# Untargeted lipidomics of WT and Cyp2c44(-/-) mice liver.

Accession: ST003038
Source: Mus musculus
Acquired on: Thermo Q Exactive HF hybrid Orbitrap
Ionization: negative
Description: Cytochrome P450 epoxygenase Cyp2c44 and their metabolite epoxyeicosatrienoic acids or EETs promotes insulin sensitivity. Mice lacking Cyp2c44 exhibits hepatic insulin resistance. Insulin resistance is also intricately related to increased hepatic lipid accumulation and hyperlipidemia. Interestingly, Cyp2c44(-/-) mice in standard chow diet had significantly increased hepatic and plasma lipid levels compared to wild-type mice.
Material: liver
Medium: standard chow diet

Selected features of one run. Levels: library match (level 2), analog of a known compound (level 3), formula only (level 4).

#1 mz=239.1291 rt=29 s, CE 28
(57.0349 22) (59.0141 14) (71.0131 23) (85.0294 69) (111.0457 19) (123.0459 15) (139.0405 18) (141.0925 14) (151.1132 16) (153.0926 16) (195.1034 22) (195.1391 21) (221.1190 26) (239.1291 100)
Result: Ion formula C13H19O4-; adduct and structure open.
Annotated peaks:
239.1291 C13H19O4- precursor
221.1190 C13H17O3- (H2O lost)
195.1391 C12H19O2- (CO2 lost)
195.1034 C11H15O3- (C2H4O lost)
153.0926 C9H13O2- (C4H6O2 lost)
151.1132 C10H15O- (C3H4O3 lost)
141.0925 C8H13O2- (C5H6O2 lost)
139.0405 C7H7O3-
123.0459 C7H7O2-
111.0457 C6H7O2-
85.0294 C4H5O2-
71.0131 C3H3O2-
59.0141 C2H3O2-
57.0349 C3H5O-

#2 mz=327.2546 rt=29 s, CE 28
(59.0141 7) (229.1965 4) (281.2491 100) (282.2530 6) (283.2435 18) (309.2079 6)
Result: Ion formula C19H35O4-; adduct and structure open. Likely class: Fatty Acyls.
Annotated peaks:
281.2491 C18H33O2- (CH2O2 lost)
229.1965 C17H25- (C2H10O4 lost)
59.0141 C2H3O2-

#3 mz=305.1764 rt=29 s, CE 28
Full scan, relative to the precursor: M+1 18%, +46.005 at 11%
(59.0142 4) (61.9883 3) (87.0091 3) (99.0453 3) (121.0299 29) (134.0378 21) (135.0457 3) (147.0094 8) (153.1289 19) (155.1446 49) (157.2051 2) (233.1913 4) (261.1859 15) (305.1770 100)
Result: Level 3: C18H26O4 | [M-H]- | Decyl hydrogen phthalate or isomer | CCCCCCCCCCOC(=O)c1ccccc1C(=O)O Chain isomers are possible. Belongs to Benzene and substituted derivatives.
Annotated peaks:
305.1770 C18H25O4- precursor
155.1446 C10H19O-
153.1289 C10H17O-
135.0457 C8H7O2-
134.0378 C8H6O2-•
121.0299 C7H5O2-

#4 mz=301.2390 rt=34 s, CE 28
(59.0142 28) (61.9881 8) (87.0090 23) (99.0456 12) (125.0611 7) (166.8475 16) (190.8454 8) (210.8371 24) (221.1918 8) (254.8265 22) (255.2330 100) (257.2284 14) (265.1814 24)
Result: Ion formula C17H33O4-; adduct and structure open.
Annotated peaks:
255.2330 C16H31O2- (CH2O2 lost)
221.1918 C15H25O- (C2H8O3 lost)
125.0611 C7H9O2-
99.0456 C5H7O2-
87.0090 C3H3O3-
59.0142 C2H3O2-

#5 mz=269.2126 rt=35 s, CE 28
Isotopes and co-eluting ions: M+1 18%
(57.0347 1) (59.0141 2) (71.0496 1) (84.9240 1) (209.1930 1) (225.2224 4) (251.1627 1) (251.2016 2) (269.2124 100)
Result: Ion formula C16H29O3-; adduct and structure open. Likely class: Fatty Acyls.
Annotated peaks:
269.2124 C16H29O3- precursor
251.2016 C16H27O2- (H2O lost)
225.2224 C15H29O- (CO2 lost)
71.0496 C4H7O-
59.0141 C2H3O2-
57.0347 C3H5O-

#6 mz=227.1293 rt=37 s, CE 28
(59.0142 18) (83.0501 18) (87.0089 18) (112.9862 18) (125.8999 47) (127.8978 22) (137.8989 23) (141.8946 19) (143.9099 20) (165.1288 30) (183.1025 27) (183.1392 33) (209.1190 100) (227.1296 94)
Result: Ion formula C12H19O4-; adduct and structure open.
Annotated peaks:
227.1296 C12H19O4- precursor
209.1190 C12H17O3- (H2O lost)
183.1392 C11H19O2- (CO2 lost)
183.1025 C10H15O3- (C2H4O lost)
165.1288 C11H17O- (CH2O3 lost)
87.0089 C3H3O3-
83.0501 C5H7O-
59.0142 C2H3O2-

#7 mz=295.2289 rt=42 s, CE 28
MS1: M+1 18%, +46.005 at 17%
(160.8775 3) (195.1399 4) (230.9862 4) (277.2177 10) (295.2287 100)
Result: Ion formula C18H31O3-; adduct and structure open. Likely class: Fatty Acyls.
Annotated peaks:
295.2287 C18H31O3- precursor
277.2177 C18H29O2- (H2O lost)
195.1399 C12H19O2-

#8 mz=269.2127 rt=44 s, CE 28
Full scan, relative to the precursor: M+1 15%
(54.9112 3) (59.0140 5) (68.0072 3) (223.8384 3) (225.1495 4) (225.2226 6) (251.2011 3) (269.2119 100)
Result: Ion formula C16H29O3-; adduct and structure open.
Annotated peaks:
269.2119 C16H29O3- precursor
251.2011 C16H27O2- (H2O lost)
225.2226 C15H29O- (CO2 lost)
225.1495 C13H21O3- (C3H8 lost)
59.0140 C2H3O2-
Candidates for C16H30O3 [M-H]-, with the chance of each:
0.14 16-oxohexadecanoic acid, O=CCCCCCCCCCCCCCCC(=O)O
0.09 11-Oxohexadecanoic acid, CCCCCC(=O)CCCCCCCCCC(=O)O
0.07 10-keto palmitic acid, CCCCCCC(=O)CCCCCCCCC(=O)O
0.06 3-oxopalmitic acid, CCCCCCCCCCCCCC(=O)CC(=O)O
0.64 something else

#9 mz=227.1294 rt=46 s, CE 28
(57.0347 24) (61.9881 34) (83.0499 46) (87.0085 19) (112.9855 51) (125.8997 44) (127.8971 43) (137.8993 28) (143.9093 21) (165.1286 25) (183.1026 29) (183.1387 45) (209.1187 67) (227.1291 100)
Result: Ion formula C12H19O4-; adduct and structure open.
Annotated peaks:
227.1291 C12H19O4- precursor
209.1187 C12H17O3- (H2O lost)
183.1387 C11H19O2- (CO2 lost)
183.1026 C10H15O3- (C2H4O lost)
165.1286 C11H17O- (CH2O3 lost)
87.0085 C3H3O3-
83.0499 C5H7O-
57.0347 C3H5O-

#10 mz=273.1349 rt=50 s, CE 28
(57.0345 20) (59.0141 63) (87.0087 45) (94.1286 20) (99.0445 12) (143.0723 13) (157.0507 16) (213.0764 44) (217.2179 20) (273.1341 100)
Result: Ion formula C13H21O6-; adduct and structure open.
Annotated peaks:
273.1341 C13H21O6- precursor
213.0764 C10H13O5- (C3H8O lost)
157.0507 C7H9O4-
143.0723 C7H11O3-
99.0445 C5H7O2-
87.0087 C3H3O3-
59.0141 C2H3O2-
57.0345 C3H5O-

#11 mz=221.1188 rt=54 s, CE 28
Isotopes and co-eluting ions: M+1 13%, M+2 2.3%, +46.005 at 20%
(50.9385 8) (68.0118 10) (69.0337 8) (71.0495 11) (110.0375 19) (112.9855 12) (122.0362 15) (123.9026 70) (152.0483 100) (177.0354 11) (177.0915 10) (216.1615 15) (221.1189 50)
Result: Ion formula C13H17O3-; adduct and structure open.
Annotated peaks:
221.1189 C13H17O3- precursor
177.0915 C11H13O2- (C2H4O lost)
152.0483 C8H8O3-•
110.0375 C6H6O2-•
71.0495 C4H7O-
69.0337 C4H5O-

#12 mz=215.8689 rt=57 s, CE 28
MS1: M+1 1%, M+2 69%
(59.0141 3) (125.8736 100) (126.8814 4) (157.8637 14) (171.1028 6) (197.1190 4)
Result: Unknown.

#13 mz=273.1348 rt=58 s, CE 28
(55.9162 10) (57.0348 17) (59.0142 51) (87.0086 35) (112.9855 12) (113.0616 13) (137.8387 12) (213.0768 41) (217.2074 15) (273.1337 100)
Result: Ion formula C13H21O6-; adduct and structure open.
Annotated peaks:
273.1337 C13H21O6- precursor
213.0768 C10H13O5- (C3H8O lost)
113.0616 C6H9O2-
87.0086 C3H3O3-
59.0142 C2H3O2-
57.0348 C3H5O-

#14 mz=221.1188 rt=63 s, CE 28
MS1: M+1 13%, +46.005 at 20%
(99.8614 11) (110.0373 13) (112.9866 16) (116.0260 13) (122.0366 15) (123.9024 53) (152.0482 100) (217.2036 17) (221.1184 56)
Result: Ion formula C13H17O3-; adduct and structure open.
Annotated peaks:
221.1184 C13H17O3- precursor
152.0482 C8H8O3-•
122.0366 C7H6O2-•
110.0373 C6H6O2-•

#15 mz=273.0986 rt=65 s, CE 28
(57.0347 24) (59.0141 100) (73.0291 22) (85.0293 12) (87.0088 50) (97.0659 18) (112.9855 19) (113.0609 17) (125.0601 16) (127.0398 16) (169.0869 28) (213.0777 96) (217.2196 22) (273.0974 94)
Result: Ion formula C12H17O7-; adduct and structure open.
Annotated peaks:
273.0974 C12H17O7- precursor
213.0777 C10H13O5- (C2H4O2 lost)
169.0869 C9H13O3-
127.0398 C6H7O3-
125.0601 C7H9O2-
113.0609 C6H9O2-
97.0659 C6H9O-
87.0088 C3H3O3-
85.0293 C4H5O2-
73.0291 C3H5O2-
59.0141 C2H3O2-
57.0347 C3H5O-

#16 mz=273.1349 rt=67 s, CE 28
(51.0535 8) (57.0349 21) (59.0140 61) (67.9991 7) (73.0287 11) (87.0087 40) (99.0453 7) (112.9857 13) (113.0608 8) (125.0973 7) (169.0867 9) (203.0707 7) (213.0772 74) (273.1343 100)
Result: Ion formula C13H21O6-; adduct and structure open.
Annotated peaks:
273.1343 C13H21O6- precursor
213.0772 C10H13O5- (C3H8O lost)
169.0867 C9H13O3-
125.0973 C8H13O-
113.0608 C6H9O2-
99.0453 C5H7O2-
87.0087 C3H3O3-
73.0287 C3H5O2-
59.0140 C2H3O2-
57.0349 C3H5O-

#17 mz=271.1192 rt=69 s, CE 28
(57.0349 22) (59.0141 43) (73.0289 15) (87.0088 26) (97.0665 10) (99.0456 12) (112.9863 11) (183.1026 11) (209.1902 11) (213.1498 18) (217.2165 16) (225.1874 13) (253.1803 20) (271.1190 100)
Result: Ion formula C13H19O6-; adduct and structure open.
Annotated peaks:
271.1190 C13H19O6- precursor
183.1026 C10H15O3- (C3H4O3 lost)
99.0456 C5H7O2-
97.0665 C6H9O-
87.0088 C3H3O3-
73.0289 C3H5O2-
59.0141 C2H3O2-
57.0349 C3H5O-

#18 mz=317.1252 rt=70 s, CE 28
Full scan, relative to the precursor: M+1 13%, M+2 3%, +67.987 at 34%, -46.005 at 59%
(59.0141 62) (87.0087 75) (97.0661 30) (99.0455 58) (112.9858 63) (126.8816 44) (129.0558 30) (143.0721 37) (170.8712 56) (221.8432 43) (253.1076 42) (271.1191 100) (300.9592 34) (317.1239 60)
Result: Ion formula C14H21O8-; adduct and structure open.
Annotated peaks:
317.1239 C14H21O8- precursor
271.1191 C13H19O6- (CH2O2 lost)
253.1076 C13H17O5- (CH2O2 + H2O lost)
143.0721 C7H11O3-
129.0558 C6H9O3-
99.0455 C5H7O2-
97.0661 C6H9O-
87.0087 C3H3O3-
59.0141 C2H3O2-

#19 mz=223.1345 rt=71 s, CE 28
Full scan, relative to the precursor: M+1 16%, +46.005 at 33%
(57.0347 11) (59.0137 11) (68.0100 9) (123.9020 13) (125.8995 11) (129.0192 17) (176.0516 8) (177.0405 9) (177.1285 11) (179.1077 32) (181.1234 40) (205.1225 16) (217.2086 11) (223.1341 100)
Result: Ion formula C13H19O3-; adduct and structure open.
Annotated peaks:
223.1341 C13H19O3- precursor
181.1234 C11H17O2- (C2H2O lost)
179.1077 C11H15O2- (C2H4O lost)
177.1285 C12H17O- (CH2O2 lost)
59.0137 C2H3O2-
57.0347 C3H5O-

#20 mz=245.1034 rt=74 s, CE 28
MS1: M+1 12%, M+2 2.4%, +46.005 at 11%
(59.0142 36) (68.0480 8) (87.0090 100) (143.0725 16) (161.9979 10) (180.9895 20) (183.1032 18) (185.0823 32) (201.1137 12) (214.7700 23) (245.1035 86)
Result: Ion formula C11H17O6-; adduct and structure open.
Annotated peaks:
245.1035 C11H17O6- precursor
201.1137 C10H17O4- (CO2 lost)
185.0823 C9H13O4- (C2H4O2 lost)
183.1032 C10H15O3- (CH2O3 lost)
143.0725 C7H11O3-
87.0090 C3H3O3-
59.0142 C2H3O2-

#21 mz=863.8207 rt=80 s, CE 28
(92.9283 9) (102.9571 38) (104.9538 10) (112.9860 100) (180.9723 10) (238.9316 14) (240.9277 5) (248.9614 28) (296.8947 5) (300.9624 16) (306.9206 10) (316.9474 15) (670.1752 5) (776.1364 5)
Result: Unassigned.

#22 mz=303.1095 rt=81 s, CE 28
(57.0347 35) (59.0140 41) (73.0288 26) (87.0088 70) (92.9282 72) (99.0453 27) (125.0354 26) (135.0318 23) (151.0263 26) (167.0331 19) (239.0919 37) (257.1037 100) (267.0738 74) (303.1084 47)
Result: Ion formula C13H19O8-; adduct and structure open.
Annotated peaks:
303.1084 C13H19O8- precursor
257.1037 C12H17O6- (CH2O2 lost)
239.0919 C12H15O5- (CH2O2 + H2O lost)
99.0453 C5H7O2-
87.0088 C3H3O3-
73.0288 C3H5O2-
59.0140 C2H3O2-
57.0347 C3H5O-

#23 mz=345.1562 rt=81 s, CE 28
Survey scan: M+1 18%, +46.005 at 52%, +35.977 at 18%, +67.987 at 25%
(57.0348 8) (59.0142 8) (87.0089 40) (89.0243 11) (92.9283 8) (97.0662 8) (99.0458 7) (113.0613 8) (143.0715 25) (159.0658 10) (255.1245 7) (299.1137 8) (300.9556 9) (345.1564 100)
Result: Ion formula C16H25O8-; adduct and structure open.
Annotated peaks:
345.1564 C16H25O8- precursor
299.1137 C14H19O7- (C2H6O lost)
255.1245 C13H19O5- (C3H6O3 lost)
159.0658 C7H11O4-
143.0715 C7H11O3-
113.0613 C6H9O2-
99.0458 C5H7O2-
97.0662 C6H9O-
89.0243 C3H5O3-
87.0089 C3H3O3-
59.0142 C2H3O2-
57.0348 C3H5O-

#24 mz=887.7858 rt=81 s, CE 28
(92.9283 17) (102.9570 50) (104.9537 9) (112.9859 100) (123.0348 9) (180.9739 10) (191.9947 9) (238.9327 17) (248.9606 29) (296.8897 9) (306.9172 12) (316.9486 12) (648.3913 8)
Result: Not annotated.

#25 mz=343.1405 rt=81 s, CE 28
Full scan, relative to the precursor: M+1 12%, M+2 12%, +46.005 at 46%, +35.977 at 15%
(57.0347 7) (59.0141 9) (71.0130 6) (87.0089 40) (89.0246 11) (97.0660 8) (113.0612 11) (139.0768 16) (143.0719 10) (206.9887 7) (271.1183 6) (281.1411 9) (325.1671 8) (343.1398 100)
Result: Ion formula C16H23O8-; adduct and structure open.
Annotated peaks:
343.1398 C16H23O8- precursor
271.1183 C13H19O6- (C3H4O2 lost)
143.0719 C7H11O3-
139.0768 C8H11O2-
113.0612 C6H9O2-
97.0660 C6H9O-
89.0246 C3H5O3-
87.0089 C3H3O3-
59.0141 C2H3O2-
57.0347 C3H5O-

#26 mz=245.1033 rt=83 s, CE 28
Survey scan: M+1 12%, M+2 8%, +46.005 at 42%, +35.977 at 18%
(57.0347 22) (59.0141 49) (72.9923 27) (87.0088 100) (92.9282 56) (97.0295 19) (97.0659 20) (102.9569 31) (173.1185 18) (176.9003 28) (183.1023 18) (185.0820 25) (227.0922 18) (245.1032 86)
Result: Ion formula C11H17O6-; adduct and structure open.
Annotated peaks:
245.1032 C11H17O6- precursor
227.0922 C11H15O5- (H2O lost)
185.0820 C9H13O4- (C2H4O2 lost)
183.1023 C10H15O3- (CH2O3 lost)
173.1185 C9H17O3- (C2O3 lost)
97.0659 C6H9O-
97.0295 C5H5O2-
87.0088 C3H3O3-
72.9923 C2HO3-
59.0141 C2H3O2-
57.0347 C3H5O-

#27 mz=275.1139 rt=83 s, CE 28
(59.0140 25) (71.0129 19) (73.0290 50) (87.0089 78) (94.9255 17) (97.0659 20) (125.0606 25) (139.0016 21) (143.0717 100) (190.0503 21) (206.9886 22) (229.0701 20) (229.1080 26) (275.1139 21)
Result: Ion formula C12H19O7-; adduct and structure open.
Annotated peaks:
275.1139 C12H19O7- precursor
229.1080 C11H17O5- (CH2O2 lost)
143.0717 C7H11O3-
125.0606 C7H9O2-
97.0659 C6H9O-
87.0089 C3H3O3-
73.0290 C3H5O2-
59.0140 C2H3O2-

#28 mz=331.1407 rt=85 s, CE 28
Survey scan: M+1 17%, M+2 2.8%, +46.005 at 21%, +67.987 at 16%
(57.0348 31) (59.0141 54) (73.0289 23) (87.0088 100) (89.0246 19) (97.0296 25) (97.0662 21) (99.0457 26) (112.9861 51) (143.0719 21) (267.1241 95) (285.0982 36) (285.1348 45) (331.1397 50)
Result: Ion formula C15H23O8-; adduct and structure open.
Annotated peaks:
331.1397 C15H23O8- precursor
285.1348 C14H21O6- (CH2O2 lost)
285.0982 C13H17O7- (C2H6O lost)
267.1241 C14H19O5- (CH2O2 + H2O lost)
143.0719 C7H11O3-
99.0457 C5H7O2-
97.0662 C6H9O-
97.0296 C5H5O2-
89.0246 C3H5O3-
87.0088 C3H3O3-
73.0289 C3H5O2-
59.0141 C2H3O2-
57.0348 C3H5O-

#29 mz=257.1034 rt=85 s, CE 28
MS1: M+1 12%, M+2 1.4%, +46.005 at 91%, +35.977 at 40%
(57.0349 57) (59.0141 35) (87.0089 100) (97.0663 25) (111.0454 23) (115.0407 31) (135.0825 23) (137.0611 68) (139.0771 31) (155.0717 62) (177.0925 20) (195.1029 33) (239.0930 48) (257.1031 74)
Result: Ion formula C12H17O6-; adduct and structure open.
Annotated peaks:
257.1031 C12H17O6- precursor
239.0930 C12H15O5- (H2O lost)
195.1029 C11H15O3- (CH2O3 lost)
177.0925 C11H13O2- (CH4O4 lost)
155.0717 C8H11O3-
139.0771 C8H11O2-
137.0611 C8H9O2-
135.0825 C9H11O-
115.0407 C5H7O3-
111.0454 C6H7O2-
97.0663 C6H9O-
87.0089 C3H3O3-
59.0141 C2H3O2-
57.0349 C3H5O-

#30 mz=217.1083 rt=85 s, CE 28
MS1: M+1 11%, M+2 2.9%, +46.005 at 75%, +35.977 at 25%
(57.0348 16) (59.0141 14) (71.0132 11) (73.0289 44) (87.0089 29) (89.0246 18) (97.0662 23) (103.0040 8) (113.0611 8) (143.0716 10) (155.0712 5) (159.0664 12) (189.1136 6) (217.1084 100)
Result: Ion formula C10H17O5-; adduct and structure open.
Annotated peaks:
217.1084 C10H17O5- precursor
189.1136 C9H17O4- (CO lost)
159.0664 C7H11O4- (C3H6O lost)
155.0712 C8H11O3- (C2H6O2 lost)
143.0716 C7H11O3- (C3H6O2 lost)
113.0611 C6H9O2-
103.0040 C3H3O4-
97.0662 C6H9O-
89.0246 C3H5O3-
87.0089 C3H3O3-
73.0289 C3H5O2-
71.0132 C3H3O2-
59.0141 C2H3O2-
57.0348 C3H5O-
